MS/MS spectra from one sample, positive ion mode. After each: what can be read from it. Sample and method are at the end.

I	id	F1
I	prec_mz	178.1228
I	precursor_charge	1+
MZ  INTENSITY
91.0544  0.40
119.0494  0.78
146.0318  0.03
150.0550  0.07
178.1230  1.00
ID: The ion is C11H16NO+. Confidence 1.00. Retention time: 611 s.
Candidates for C11H16NO [M]+, with the chance of each: [(E)-2-(4-hydroxyphenyl)ethenyl]-trimethylazanium, C[N+](C)(C)C=Cc1ccc(O)cc1, p=0.12 | trimethyl(phenacyl)azanium, C[N+](C)(C)CC(=O)c1ccccc1, p=0.10 | trimethyl-(4-methylbenzoyl)azanium, Cc1ccc(C(=O)[N+](C)(C)C)cc1, p=0.06 | (2-formylphenyl)methyl-trimethylazanium, C[N+](C)(C)Cc1ccccc1C=O, p=0.05 | none of these, p=0.67
Peak assignments: 178.1230: precursor | 119.0494: C8H7O+ loss of C3H9N | 91.0544: C7H7+ loss of C4H9NO

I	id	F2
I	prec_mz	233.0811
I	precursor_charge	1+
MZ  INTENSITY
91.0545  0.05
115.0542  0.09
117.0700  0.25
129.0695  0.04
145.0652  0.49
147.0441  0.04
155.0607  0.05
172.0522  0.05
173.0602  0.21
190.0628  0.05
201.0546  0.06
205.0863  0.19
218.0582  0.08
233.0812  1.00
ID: The ion is C13H13O4+. Confidence 1.00. Retention time: 612 s.
Peak assignments: 233.0812: precursor | 218.0582: C12H10O4+• | 205.0863: C12H13O3+ loss of CO | 201.0546: C12H9O3+ loss of CH4O | 190.0628: C11H10O3+• | 173.0602: C11H9O2+ loss of C2H4O2 | 172.0522: C11H8O2+• | 147.0441: C9H7O2+ loss of C4H6O2 | 145.0652: C10H9O+ loss of C3H4O3 | 129.0695: C10H9+ | 117.0700: C9H9+ | 115.0542: C9H7+ | 91.0545: C7H7+

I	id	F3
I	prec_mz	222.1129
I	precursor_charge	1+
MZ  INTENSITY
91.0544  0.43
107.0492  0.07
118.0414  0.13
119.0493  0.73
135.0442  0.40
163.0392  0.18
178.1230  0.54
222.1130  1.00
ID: The ion is C12H16NO3+. Confidence 1.00. Retention time: 612 s.
Peak assignments: 222.1130: precursor | 178.1230: C11H16NO+ loss of CO2 | 163.0392: C9H7O3+ loss of C3H9N | 135.0442: C8H7O2+ loss of C4H9NO | 119.0493: C8H7O+ | 118.0414: C8H6O+• | 107.0492: C7H7O+ | 91.0544: C7H7+

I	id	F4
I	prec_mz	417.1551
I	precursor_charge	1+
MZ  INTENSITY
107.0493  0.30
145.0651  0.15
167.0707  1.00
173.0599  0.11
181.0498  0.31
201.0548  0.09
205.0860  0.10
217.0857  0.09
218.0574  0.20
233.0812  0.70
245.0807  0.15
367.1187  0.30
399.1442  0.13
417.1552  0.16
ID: The ion is C22H25O8+. Class: Furanoid lignans. Confidence 1.00. Retention time: 613 s.
Peak assignments: 417.1552: precursor | 399.1442: C22H23O7+ loss of H2O | 367.1187: C21H19O6+ loss of CH6O2 | 245.0807: C14H13O4+ | 233.0812: C13H13O4+ | 218.0574: C12H10O4+• | 217.0857: C13H13O3+ | 205.0860: C12H13O3+ | 201.0548: C12H9O3+ | 181.0498: C9H9O4+ | 173.0599: C11H9O2+ | 167.0707: C9H11O3+ | 145.0651: C10H9O+ | 107.0493: C7H7O+

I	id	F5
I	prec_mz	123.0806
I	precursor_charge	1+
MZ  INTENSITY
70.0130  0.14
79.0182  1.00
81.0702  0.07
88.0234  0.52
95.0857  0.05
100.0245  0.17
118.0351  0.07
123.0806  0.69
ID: Likely formula C8H10O ([M+H]+, ion C8H11O+). Confidence 0.96. Retention time: 616 s.
Peak assignments: 123.0806: precursor | 95.0857: C7H11+ loss of CO | 81.0702: C6H9+ loss of C2H2O | 79.0182: C5H3O+ loss of C3H8

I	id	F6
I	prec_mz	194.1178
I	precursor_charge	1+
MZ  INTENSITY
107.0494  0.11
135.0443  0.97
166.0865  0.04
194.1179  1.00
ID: The ion is C11H16NO2+. Confidence 0.99. Retention time: 619 s.
Peak assignments: 194.1179: precursor | 135.0443: C8H7O2+ loss of C3H9N | 107.0494: C7H7O+ loss of C4H9NO

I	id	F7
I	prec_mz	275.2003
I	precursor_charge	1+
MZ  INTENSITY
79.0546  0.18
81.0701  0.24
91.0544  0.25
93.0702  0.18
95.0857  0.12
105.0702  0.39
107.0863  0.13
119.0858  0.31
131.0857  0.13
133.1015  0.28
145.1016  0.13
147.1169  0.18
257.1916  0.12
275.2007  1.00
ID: The ion is C18H27O2+. Class: Fatty Acyls. Confidence 1.00. Retention time: 620 s.
Peak assignments: 275.2007: precursor | 257.1916: C18H25O+ loss of H2O | 147.1169: C11H15+ | 145.1016: C11H13+ | 133.1015: C10H13+ | 131.0857: C10H11+ | 119.0858: C9H11+ | 107.0863: C8H11+ | 105.0702: C8H9+ | 95.0857: C7H11+ | 93.0702: C7H9+ | 91.0544: C7H7+ | 81.0701: C6H9+ | 79.0546: C6H7+

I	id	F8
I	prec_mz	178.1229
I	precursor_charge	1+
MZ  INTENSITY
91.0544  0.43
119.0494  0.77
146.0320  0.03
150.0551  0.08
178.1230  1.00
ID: The ion is C11H16NO+. Confidence 1.00. Retention time: 621 s.
Candidates for C11H16NO [M]+, with the chance of each: [(E)-2-(4-hydroxyphenyl)ethenyl]-trimethylazanium, C[N+](C)(C)C=Cc1ccc(O)cc1, p=0.12 | trimethyl(phenacyl)azanium, C[N+](C)(C)CC(=O)c1ccccc1, p=0.10 | trimethyl-(4-methylbenzoyl)azanium, Cc1ccc(C(=O)[N+](C)(C)C)cc1, p=0.06 | (2-formylphenyl)methyl-trimethylazanium, C[N+](C)(C)Cc1ccccc1C=O, p=0.05 | none of these, p=0.67
Peak assignments: 178.1230: precursor | 119.0494: C8H7O+ loss of C3H9N | 91.0544: C7H7+ loss of C4H9NO

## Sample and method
MS platform: Q Exactive
Study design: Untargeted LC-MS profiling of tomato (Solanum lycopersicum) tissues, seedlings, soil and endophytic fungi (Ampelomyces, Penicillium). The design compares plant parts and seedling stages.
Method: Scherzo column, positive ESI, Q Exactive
Run type: blank
Dataset: Tomato Endophyte Positive Mode
